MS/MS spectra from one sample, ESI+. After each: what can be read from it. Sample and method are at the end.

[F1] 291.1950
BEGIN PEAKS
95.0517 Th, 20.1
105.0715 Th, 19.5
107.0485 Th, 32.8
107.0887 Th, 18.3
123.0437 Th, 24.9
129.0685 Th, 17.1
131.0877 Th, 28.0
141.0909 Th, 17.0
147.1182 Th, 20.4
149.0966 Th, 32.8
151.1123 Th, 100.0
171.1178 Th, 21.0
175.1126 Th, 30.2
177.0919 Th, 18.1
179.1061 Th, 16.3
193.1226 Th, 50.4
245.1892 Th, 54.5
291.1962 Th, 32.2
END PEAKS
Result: Composition C18H27O3+; not identified further. Confidence 1.00. Retention time: 5.5 min.
Annotated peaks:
- 291.1962 = precursor
- 245.1892 = C17H25O+ (loss of CH2O2)
- 193.1226 = C12H17O2+ (loss of C6H10O)
- 179.1061 = C11H15O2+
- 177.0919 = C11H13O2+
- 175.1126 = C12H15O+
- 171.1178 = C13H15+
- 151.1123 = C10H15O+
- 149.0966 = C10H13O+
- 147.1182 = C11H15+
- 141.0909 = C8H13O2+
- 123.0437 = C7H7O2+
- 107.0485 = C7H7O+

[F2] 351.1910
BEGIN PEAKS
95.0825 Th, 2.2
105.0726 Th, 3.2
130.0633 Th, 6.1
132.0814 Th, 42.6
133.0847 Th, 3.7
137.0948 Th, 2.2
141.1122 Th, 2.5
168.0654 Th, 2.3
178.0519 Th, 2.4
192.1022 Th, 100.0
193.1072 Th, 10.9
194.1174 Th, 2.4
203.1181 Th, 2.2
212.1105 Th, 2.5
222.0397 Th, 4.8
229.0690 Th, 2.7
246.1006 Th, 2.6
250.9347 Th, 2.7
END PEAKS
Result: Likely formula C18H26N2O5 ([M+H]+, ion C18H27N2O5+). Confidence 0.90. Retention time: 3.5 min.
Structure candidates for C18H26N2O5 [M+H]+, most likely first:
- CC(C)CC(NC(=O)C(Cc1ccccc1)NCCC(=O)O)C(=O)O (0.37)
- something else (0.63)
Annotated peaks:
- 222.0397 = C10H8NO5+
- 192.1022 = C11H14NO2+
- 132.0814 = C9H10N+

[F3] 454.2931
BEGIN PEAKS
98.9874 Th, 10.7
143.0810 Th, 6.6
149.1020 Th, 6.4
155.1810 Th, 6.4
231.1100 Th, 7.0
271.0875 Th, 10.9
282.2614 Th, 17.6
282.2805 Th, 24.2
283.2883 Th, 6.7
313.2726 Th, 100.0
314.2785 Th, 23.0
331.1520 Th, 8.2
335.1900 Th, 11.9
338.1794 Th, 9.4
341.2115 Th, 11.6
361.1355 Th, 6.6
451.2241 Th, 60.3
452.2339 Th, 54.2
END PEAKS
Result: [M+H]+ of LPE 16:0, C21H44NO7P (rule-based lipid annotation). Retention time: 6.0 min.
Annotated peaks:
- 341.2115 = C15H34O6P+
- 282.2805 = C18H36NO+
- 155.1810 = C11H23+

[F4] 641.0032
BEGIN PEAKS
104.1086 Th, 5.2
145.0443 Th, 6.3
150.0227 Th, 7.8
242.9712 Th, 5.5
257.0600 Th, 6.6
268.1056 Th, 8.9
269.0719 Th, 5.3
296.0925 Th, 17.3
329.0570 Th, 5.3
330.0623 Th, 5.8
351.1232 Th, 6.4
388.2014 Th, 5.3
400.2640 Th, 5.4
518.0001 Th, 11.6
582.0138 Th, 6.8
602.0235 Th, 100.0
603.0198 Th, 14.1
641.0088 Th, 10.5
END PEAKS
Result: No confident match or formula. Retention time: 4.5 min.

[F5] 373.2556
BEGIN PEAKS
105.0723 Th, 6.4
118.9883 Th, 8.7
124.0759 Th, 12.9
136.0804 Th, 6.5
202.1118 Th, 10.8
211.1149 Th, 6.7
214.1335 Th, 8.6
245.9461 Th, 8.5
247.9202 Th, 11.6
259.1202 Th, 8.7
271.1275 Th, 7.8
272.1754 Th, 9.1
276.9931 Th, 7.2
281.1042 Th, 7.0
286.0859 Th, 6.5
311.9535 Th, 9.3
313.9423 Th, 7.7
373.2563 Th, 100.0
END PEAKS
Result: No confident match or formula. Retention time: 3.7 min.

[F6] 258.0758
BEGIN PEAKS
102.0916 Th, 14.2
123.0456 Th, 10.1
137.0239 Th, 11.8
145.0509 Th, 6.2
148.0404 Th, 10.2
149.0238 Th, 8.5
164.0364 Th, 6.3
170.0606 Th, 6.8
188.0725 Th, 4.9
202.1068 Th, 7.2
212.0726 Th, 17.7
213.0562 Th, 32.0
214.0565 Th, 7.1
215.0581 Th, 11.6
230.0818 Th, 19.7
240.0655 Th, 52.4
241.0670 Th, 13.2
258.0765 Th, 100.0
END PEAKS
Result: Likely formula C14H11NO4 ([M+H]+, ion C14H12NO4+). Confidence 0.97. Retention time: 3.2 min.
Structure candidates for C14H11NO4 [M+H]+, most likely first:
- Clitocybin A, O=C1c2cc(O)cc(O)c2CN1c1ccc(O)cc1 (0.15)
- something else (0.85)
Annotated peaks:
- 258.0765 = precursor
- 240.0655 = C14H10NO3+ (loss of H2O)
- 230.0818 = C13H12NO3+ (loss of CO)
- 215.0581 = C12H9NO3+•
- 213.0562 = C13H9O3+ (loss of CH3NO)
- 212.0726 = C13H10NO2+ (loss of CH2O2)
- 188.0725 = C11H10NO2+ (loss of C3H2O2)
- 170.0606 = C11H8NO+ (loss of C3H4O3)
- 149.0238 = C8H5O3+
- 148.0404 = C8H6NO2+
- 137.0239 = C7H5O3+
- 123.0456 = C7H7O2+

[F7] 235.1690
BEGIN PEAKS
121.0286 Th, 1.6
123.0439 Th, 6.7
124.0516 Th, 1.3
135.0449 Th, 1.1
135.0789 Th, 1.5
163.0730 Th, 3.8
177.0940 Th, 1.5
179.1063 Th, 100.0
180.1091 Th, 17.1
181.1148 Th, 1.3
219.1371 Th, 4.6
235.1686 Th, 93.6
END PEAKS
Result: C15H22O2, seen as [M+H]+; assigned to 3,5-Ditert-butyl-4-hydroxybenzaldehyde, CC(C)(C)c1cc(C=O)cc(C(C)(C)C)c1O. Confidence 0.91. Retention time: 6.0 min.
Structure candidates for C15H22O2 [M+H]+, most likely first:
- 3,5-Ditert-butyl-4-hydroxybenzaldehyde, CC(C)(C)c1cc(C=O)cc(C(C)(C)C)c1O (0.91)
- 3,5-Di-tert-butylsalicylaldehyde, CC(C)(C)c1cc(C=O)c(O)c(C(C)(C)C)c1 (0.05)
- something else (0.04)
Annotated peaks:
- 235.1686 = precursor
- 179.1063 = C11H15O2+ from *c1cc(C=O)cc(C(C)(C)C)c1O
- 123.0439 = C7H7O2+

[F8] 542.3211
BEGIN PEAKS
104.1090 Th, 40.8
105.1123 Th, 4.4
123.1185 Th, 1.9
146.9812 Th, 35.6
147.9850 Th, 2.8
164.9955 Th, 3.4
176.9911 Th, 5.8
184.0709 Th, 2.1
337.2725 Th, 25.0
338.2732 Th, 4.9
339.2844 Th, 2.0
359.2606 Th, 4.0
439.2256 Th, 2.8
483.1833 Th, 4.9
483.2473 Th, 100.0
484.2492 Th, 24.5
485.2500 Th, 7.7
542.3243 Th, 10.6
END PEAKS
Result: Likely formula C26H50NO7P ([M+Na]+, ion C26H50NNaO7P+). Likely class: Glycerophospholipids. Confidence 0.98. Retention time: 5.8 min.
Annotated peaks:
- 542.3243 = precursor
- 483.2473 = C23H41NaO7P+ (loss of C3H9N)
- 337.2725 = C19H38NaO3+
- 146.9812 = C2H5NaO4P+

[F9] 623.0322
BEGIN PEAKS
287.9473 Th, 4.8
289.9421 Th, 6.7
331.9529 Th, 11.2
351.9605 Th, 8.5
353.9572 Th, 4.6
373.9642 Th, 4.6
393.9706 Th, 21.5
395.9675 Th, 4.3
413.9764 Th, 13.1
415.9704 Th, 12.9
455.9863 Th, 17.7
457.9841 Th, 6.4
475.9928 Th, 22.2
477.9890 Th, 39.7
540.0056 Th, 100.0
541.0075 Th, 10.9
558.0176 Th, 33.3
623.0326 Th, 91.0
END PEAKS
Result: No confident match or formula. Retention time: 4.3 min.

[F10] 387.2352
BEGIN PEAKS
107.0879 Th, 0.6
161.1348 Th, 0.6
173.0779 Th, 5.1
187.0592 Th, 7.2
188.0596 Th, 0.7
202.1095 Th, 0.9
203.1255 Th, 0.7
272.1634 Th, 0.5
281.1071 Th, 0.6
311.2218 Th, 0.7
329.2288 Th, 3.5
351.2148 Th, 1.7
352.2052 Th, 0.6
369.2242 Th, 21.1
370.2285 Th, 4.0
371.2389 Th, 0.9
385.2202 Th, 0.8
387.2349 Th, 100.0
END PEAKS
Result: Likely formula C18H36O7 ([M+Na]+, ion C18H36NaO7+). Confidence 0.96. Retention time: 3.8 min.
Structure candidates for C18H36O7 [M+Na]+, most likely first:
- [(2R,3R,4R,5S)-2,3,4,5,6-pentahydroxyhexyl] dodecanoate, CCCCCCCCCCCC(=O)OCC(O)C(O)C(O)C(O)CO (0.15)
- CCCCCCCCCCCC(=O)OC(CO)C(O)C(O)C(O)CO (0.15)
- CCCCCCCCCCCC(=O)OC(C(O)CO)C(O)C(O)CO (0.05)
- something else (0.65)
Annotated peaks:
- 387.2349 = precursor
- 369.2242 = C18H34NaO6+ (loss of H2O)
- 329.2288 = C16H34NaO5+ (loss of C2H2O2)
- 187.0592 = C6H12NaO5+
- 173.0779 = C6H14NaO4+

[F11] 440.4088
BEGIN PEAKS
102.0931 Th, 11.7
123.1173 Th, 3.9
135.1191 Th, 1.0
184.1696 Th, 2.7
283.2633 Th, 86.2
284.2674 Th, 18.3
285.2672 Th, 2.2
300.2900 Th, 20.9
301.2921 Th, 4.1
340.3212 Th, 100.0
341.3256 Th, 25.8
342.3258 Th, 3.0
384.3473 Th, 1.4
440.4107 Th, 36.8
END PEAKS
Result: Likely formula C27H53NO3 ([M+H]+, ion C27H54NO3+). Confidence 0.93. Retention time: 6.7 min.
Structure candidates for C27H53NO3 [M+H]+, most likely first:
- CCCCCCCCCCCCCCCC(=O)OCCN1C(C)(C)CC(O)CC1(C)C (in silico) (0.20)
- something else (0.80)
Annotated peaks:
- 440.4107 = precursor
- 340.3212 = C21H42NO2+
- 300.2900 = C18H38NO2+
- 283.2633 = C18H35O2+

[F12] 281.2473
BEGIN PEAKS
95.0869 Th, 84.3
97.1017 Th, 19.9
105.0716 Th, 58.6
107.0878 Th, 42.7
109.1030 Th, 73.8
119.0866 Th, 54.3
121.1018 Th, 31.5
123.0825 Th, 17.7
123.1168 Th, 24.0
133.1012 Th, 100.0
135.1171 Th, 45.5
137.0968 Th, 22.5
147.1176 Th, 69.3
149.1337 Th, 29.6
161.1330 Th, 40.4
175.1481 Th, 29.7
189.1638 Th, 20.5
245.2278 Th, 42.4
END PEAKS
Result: Composition C18H33O2+; not identified further. Confidence 1.00. Retention time: 7.4 min.
Annotated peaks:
- 245.2278 = C18H29+ (loss of 2 H2O)
- 149.1337 = C11H17+
- 147.1176 = C11H15+
- 137.0968 = C9H13O+
- 135.1171 = C10H15+
- 133.1012 = C10H13+
- 123.1168 = C9H15+
- 121.1018 = C9H13+
- 119.0866 = C9H11+
- 97.1017 = C7H13+
- 95.0869 = C7H11+

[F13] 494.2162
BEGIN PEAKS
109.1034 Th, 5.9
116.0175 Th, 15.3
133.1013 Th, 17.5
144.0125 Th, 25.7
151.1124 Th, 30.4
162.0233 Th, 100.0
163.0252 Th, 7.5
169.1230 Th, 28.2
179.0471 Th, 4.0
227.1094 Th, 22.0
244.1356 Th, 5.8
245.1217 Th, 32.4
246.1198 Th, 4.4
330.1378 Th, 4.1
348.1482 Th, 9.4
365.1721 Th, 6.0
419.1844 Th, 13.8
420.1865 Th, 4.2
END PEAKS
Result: Likely formula C20H35N3O9S ([M+H]+, ion C20H36N3O9S+). Likely class: Carboxylic acids and derivatives. Confidence 0.93. Retention time: 2.9 min.
Structure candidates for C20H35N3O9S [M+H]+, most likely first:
- NC(CCC(=O)NC(CSC(CCCCCCCO)CC(=O)O)C(=O)NCC(=O)O)C(=O)O (in silico) (0.18)
- something else (0.82)
Annotated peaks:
- 419.1844 = C18H31N2O7S+ (loss of C2H5NO2)
- 365.1721 = C18H25N2O6+
- 348.1482 = C15H26NO6S+
- 330.1378 = C15H24NO5S+
- 245.1217 = C12H21O3S+
- 244.1356 = C15H18NO2+
- 169.1230 = C10H17O2+
- 162.0233 = C5H8NO3S+
- 151.1124 = C10H15O+
- 144.0125 = C5H6NO2S+
- 133.1013 = C10H13+
- 116.0175 = C4H6NOS+

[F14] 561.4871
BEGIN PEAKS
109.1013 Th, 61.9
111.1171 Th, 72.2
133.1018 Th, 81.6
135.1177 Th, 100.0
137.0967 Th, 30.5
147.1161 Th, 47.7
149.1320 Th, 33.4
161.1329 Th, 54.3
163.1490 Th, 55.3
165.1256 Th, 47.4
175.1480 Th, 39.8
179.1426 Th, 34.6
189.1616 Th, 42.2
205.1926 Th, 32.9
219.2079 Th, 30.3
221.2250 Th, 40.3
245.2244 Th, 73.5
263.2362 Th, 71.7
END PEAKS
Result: Composition C36H65O4+; not identified further. Confidence 0.99. Retention time: 7.4 min.
Annotated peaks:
- 263.2362 = C18H31O+
- 179.1426 = C12H19O+
- 175.1480 = C13H19+
- 163.1490 = C12H19+
- 161.1329 = C12H17+
- 149.1320 = C11H17+
- 137.0967 = C9H13O+
- 135.1177 = C10H15+
- 133.1018 = C10H13+
- 111.1171 = C8H15+
- 109.1013 = C8H13+

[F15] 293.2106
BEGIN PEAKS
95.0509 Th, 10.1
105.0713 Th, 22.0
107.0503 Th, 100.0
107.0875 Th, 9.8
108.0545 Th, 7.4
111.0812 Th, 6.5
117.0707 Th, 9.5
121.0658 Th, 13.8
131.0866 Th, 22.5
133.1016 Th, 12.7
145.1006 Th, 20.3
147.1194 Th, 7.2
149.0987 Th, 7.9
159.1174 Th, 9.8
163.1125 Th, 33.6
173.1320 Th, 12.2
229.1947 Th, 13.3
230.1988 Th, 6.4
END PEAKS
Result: Composition C18H29O3+; not identified further. Confidence 1.00. Retention time: 5.1 min.
Annotated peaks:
- 229.1947 = C17H25+ (loss of CH2O2 + H2O)
- 173.1320 = C13H17+
- 163.1125 = C11H15O+
- 159.1174 = C12H15+
- 145.1006 = C11H13+
- 133.1016 = C10H13+
- 131.0866 = C10H11+
- 121.0658 = C8H9O+
- 117.0707 = C9H9+
- 111.0812 = C7H11O+
- 107.0503 = C7H7O+
- 105.0713 = C8H9+

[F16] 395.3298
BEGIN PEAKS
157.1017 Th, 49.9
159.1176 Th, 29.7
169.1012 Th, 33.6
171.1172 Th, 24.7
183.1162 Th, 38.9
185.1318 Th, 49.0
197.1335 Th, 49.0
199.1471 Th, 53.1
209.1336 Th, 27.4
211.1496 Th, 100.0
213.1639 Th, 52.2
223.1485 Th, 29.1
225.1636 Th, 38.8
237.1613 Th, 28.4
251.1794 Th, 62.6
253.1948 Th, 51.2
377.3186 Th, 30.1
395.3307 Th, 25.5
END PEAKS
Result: Composition C28H43O+; not identified further. Confidence 1.00. Retention time: 7.2 min.
Structure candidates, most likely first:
- Cerevisterol, CC(C)C(C)C=CC(C)C1CCC2C3=CC(O)C4(O)CC(O)CCC4(C)C3CCC21C as [M+H-2H2O]+ (0.16)
- ergosta-5,7,22,24(28)-tetraen-3beta-ol, C=C(C=CC(C)C1CCC2C3=CC=C4CC(O)CCC4(C)C3CCC21C)C(C)C as [M+H]+ (0.14)
- 2beta,3beta,12alpha-trihydroxyergosta-7,22-diene, CC(C)C(C)C=CC(C)C1CCC2C3=CCC4CC(O)C(O)CC4(C)C3CC(O)C21C as [M+H-2H2O]+ (0.06)
- something else (0.64)
Annotated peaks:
- 395.3307 = precursor
- 253.1948 = C19H25+
- 251.1794 = C19H23+
- 225.1636 = C17H21+
- 223.1485 = C17H19+
- 213.1639 = C16H21+
- 211.1496 = C16H19+
- 209.1336 = C16H17+
- 197.1335 = C15H17+
- 183.1162 = C14H15+
- 171.1172 = C13H15+
- 169.1012 = C13H13+
- 159.1176 = C12H15+
- 157.1017 = C12H13+

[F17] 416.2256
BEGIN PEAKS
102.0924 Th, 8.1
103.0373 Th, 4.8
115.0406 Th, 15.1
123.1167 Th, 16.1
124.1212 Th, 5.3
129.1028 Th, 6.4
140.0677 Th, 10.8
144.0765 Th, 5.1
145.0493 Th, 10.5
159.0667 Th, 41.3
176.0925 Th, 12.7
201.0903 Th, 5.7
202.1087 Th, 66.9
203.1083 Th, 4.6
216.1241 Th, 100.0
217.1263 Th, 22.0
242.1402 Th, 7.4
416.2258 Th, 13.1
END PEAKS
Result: Likely formula C20H33NO8 ([M+H]+, ion C20H34NO8+). Confidence 0.94. Retention time: 2.8 min.
Structure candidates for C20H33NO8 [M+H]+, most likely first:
- COC(=O)CCC(=O)OCCN1C(C)(C)CC(OC(=O)CCC(=O)O)CC1(C)C (in silico) (0.17)
- something else (0.83)
Annotated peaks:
- 416.2258 = precursor
- 242.1402 = C12H20NO4+
- 216.1241 = C10H18NO4+
- 203.1083 = C13H15O2+
- 202.1087 = C9H16NO4+
- 201.0903 = C13H13O2+
- 176.0925 = C7H14NO4+
- 159.0667 = C7H11O4+
- 145.0493 = C6H9O4+
- 123.1167 = C9H15+
- 102.0924 = C5H12NO+

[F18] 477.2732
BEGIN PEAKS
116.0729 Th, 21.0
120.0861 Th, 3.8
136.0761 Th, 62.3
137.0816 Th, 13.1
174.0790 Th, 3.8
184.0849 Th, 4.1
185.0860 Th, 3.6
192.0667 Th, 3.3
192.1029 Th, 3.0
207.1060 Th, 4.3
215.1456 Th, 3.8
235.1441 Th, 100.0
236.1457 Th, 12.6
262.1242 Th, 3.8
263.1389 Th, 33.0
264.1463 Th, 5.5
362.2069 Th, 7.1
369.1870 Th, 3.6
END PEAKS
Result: Likely formula C24H36N4O6 ([M+H]+, ion C24H37N4O6+). Confidence 0.95. Retention time: 2.9 min.
Structure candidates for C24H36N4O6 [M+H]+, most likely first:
- CC(C)C(NC(=O)C(N)Cc1ccc(O)cc1)C(=O)NC(C(=O)N1CCCC1C(=O)O)C(C)C (in silico) (0.19)
- something else (0.81)
Annotated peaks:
- 362.2069 = C19H28N3O4+
- 264.1463 = C11H22NO6+
- 263.1389 = C14H19N2O3+
- 235.1441 = C13H19N2O2+
- 136.0761 = C8H10NO+

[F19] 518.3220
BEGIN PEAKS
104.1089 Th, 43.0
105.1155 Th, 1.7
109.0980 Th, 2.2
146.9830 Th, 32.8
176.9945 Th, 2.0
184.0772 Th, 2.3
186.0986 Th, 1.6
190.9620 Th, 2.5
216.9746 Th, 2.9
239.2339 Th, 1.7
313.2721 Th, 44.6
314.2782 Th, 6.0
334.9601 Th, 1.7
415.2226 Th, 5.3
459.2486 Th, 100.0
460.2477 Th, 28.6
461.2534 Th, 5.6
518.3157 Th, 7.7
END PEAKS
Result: [M+Na]+ of LPC 16:0, C24H50NO7P. Confidence 0.95. Retention time: 6.0 min.
Annotated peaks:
- 460.2477 = C20H40NNaO7P+ (loss of C4H10)
- 459.2486 = C21H41NaO7P+ (loss of C3H9N)
- 415.2226 = C19H37NaO6P+
- 146.9830 = C2H5NaO4P+

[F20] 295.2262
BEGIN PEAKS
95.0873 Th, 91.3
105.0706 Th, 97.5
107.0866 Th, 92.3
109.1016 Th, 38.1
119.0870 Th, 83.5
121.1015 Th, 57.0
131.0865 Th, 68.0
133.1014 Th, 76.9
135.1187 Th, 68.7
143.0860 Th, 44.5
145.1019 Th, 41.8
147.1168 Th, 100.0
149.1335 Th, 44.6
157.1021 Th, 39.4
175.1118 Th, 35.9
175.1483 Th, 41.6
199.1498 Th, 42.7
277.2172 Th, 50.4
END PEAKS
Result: Composition C18H31O3+; not identified further. Confidence 1.00. Retention time: 6.1 min.
Annotated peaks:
- 277.2172 = C18H29O2+ (loss of H2O)
- 199.1498 = C15H19+ (loss of C3H12O3)
- 175.1483 = C13H19+
- 157.1021 = C12H13+
- 149.1335 = C11H17+
- 147.1168 = C11H15+
- 145.1019 = C11H13+
- 143.0860 = C11H11+
- 133.1014 = C10H13+
- 131.0865 = C10H11+
- 121.1015 = C9H13+
- 119.0870 = C9H11+
- 109.1016 = C8H13+
- 107.0866 = C8H11+
- 105.0706 = C8H9+

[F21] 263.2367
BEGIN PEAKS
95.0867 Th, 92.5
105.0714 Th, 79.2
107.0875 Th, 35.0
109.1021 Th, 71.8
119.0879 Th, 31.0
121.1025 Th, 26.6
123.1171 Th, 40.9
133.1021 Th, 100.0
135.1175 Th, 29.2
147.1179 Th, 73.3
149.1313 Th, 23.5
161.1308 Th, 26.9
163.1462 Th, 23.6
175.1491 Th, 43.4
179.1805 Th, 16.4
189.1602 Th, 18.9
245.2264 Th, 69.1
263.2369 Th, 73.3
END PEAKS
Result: Composition C18H31O+; not identified further. Likely class: Fatty Acyls. Possibly formed in the source. Confidence 1.00. Retention time: 7.4 min.
Annotated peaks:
- 263.2369 = precursor
- 245.2264 = C18H29+ (loss of H2O)
- 179.1805 = C13H23+ (loss of C5H8O)
- 175.1491 = C13H19+ (loss of C5H12O)
- 147.1179 = C11H15+
- 135.1175 = C10H15+
- 133.1021 = C10H13+
- 123.1171 = C9H15+
- 121.1025 = C9H13+
- 109.1021 = C8H13+
- 95.0867 = C7H11+

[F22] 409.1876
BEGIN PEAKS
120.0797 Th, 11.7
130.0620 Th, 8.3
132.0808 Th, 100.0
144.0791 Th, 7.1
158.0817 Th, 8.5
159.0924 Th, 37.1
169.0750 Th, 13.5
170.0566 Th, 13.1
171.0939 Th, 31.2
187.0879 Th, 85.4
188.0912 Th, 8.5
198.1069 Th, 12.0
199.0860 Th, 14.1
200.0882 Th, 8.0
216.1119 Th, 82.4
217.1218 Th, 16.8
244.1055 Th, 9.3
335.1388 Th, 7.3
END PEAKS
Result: Composition C22H25N4O4+; not identified further. Likely class: Carboxylic acids and derivatives. Confidence 0.99. Retention time: 3.5 min.
Annotated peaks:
- 335.1388 = C20H19N2O3+ (loss of C2H6N2O)
- 199.0860 = C12H11N2O+
- 187.0879 = C11H11N2O+
- 170.0566 = C6H8N3O3+
- 169.0750 = C8H11NO3+•
- 159.0924 = C10H11N2+
- 158.0817 = C7H12NO3+
- 132.0808 = C9H10N+
- 130.0620 = C4H8N3O2+

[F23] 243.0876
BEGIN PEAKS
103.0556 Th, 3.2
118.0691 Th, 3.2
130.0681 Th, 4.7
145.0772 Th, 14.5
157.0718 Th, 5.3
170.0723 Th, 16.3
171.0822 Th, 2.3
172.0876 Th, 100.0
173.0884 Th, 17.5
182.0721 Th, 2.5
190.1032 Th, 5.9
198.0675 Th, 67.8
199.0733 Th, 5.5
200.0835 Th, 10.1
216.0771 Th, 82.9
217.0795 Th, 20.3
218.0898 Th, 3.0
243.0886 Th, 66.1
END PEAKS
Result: [M+H]+ of lumichrome (C12H10N4O2); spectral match. Cc1cc2nc3nc(O)nc(O)c3nc2cc1C. Retention time: 3.3 min.
Annotated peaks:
- 243.0886 = precursor
- 216.0771 = C11H10N3O2+ (loss of HCN)
- 200.0835 = C11H10N3O+ (loss of HNCO)
- 198.0675 = C11H8N3O+ (loss of CH3NO)
- 182.0721 = C11H8N3+ (loss of CH3NO2)
- 172.0876 = C10H10N3+ (loss of C2HNO2)
- 170.0723 = C10H8N3+ (loss of C2H3NO2)
- 145.0772 = C9H9N2+ (loss of C3H2N2O2)
- 103.0556 = C8H7+

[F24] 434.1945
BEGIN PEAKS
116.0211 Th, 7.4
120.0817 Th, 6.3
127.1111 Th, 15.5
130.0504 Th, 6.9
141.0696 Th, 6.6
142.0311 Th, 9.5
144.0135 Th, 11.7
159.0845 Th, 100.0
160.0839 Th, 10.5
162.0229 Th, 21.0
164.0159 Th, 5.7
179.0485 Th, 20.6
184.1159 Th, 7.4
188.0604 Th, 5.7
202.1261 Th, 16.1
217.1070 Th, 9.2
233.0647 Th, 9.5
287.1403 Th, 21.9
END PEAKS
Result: Likely formula C18H31N3O7S ([M+H]+, ion C18H32N3O7S+). Confidence 0.91. Retention time: 3.4 min.
Structure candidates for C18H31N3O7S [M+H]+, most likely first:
- CCCCCC(=O)CCSCC(NC(=O)CCC(N)C(=O)O)C(=O)NCC(=O)O (in silico) (0.21)
- something else (0.79)
Annotated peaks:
- 287.1403 = C16H19N2O3+
- 233.0647 = C13H13O2S+
- 217.1070 = C10H17O5+
- 202.1261 = C10H20NOS+
- 184.1159 = C10H18NS+
- 179.0485 = C5H11N2O3S+
- 162.0229 = C5H8NO3S+
- 159.0845 = C8H15OS+
- 144.0135 = CH6NO7+
- 141.0696 = C11H9+
- 130.0504 = C5H8NO3+
- 120.0817 = C8H10N+

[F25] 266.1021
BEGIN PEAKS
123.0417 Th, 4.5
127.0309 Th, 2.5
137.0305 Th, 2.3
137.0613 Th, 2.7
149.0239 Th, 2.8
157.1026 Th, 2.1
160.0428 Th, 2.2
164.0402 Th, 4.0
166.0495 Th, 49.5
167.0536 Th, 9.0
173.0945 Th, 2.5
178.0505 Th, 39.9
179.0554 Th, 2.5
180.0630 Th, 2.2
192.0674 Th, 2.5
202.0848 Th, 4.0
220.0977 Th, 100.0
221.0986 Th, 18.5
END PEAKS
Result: Likely formula C13H15NO5 ([M+H]+, ion C13H16NO5+). Likely class: Carboxylic acids and derivatives. Confidence 0.98. Retention time: 3.1 min.
Structure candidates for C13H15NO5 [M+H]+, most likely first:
- CC(C)C(C(=O)O)N1Cc2c(O)cc(O)cc2C1=O (in silico) (0.13)
- Meyeroguilline A, O=C(O)CCCCN1Cc2c(O)cc(O)cc2C1=O (0.05)
- CCCC(C(=O)O)N1Cc2c(O)cc(O)cc2C1=O (in silico) (0.04)
- something else (0.78)
Annotated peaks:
- 220.0977 = C12H14NO3+ (loss of CH2O2)
- 178.0505 = C9H8NO3+ (loss of C4H8O2)
- 166.0495 = C8H8NO3+

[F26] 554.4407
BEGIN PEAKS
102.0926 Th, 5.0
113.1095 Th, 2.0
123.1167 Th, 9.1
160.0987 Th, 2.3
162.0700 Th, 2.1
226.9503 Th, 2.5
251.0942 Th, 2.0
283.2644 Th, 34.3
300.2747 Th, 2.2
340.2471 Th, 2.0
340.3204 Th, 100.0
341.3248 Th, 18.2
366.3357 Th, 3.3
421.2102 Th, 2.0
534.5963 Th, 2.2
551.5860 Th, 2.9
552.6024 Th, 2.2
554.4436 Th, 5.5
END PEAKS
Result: Composition C32H60NO6+; not identified further. Confidence 0.96. Retention time: 7.2 min.
Annotated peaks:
- 554.4436 = precursor
- 340.3204 = C21H42NO2+
- 283.2644 = C18H35O2+
- 123.1167 = C9H15+
- 102.0926 = C5H12NO+

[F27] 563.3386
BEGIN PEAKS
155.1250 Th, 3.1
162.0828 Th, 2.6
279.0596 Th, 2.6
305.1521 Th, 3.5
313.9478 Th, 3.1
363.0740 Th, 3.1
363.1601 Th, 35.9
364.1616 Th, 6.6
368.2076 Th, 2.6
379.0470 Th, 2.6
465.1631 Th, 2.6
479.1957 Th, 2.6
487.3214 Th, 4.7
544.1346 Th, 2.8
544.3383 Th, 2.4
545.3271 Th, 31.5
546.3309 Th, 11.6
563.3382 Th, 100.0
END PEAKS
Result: Unassigned. Retention time: 4.0 min.

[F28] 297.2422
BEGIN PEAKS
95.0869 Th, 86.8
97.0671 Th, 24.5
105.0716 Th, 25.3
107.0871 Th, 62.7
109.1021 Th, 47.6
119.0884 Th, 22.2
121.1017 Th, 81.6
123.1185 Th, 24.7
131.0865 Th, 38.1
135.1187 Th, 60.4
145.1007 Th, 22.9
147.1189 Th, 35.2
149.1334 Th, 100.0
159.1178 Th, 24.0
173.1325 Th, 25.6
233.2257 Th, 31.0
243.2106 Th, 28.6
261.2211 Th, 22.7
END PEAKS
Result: Composition C18H33O3+; not identified further. Confidence 1.00. Retention time: 6.5 min.
Annotated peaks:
- 261.2211 = C18H29O+ (loss of 2 H2O)
- 243.2106 = C18H27+ (loss of 3 H2O)
- 233.2257 = C17H29+ (loss of CH2O2 + H2O)
- 159.1178 = C12H15+
- 149.1334 = C11H17+
- 145.1007 = C11H13+
- 131.0865 = C10H11+
- 121.1017 = C9H13+
- 109.1021 = C8H13+
- 95.0869 = C7H11+

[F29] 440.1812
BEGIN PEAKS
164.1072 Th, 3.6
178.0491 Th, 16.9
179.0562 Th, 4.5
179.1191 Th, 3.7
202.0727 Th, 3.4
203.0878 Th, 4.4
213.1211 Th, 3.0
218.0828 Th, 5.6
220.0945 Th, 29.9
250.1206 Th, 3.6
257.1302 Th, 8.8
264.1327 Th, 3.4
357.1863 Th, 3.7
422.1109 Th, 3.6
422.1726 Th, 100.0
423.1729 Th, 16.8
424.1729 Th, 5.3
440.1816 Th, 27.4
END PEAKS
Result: Composition C23H26N3O6+; not identified further. Confidence 0.97. Retention time: 2.7 min.
Annotated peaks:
- 440.1816 = precursor
- 422.1726 = C23H24N3O5+ (loss of H2O)
- 257.1302 = C15H17N2O2+
- 220.0945 = C7H14N3O5+
- 218.0828 = C12H12NO3+
- 179.0562 = C6H11O6+

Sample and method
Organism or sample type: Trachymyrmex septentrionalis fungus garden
MS platform: maXis
Sample: method: C18 reversed phase, ESI positive, maXis Q-TOF; material: fungus garden; extract: dichloromethane:methanol 2:1
Dataset: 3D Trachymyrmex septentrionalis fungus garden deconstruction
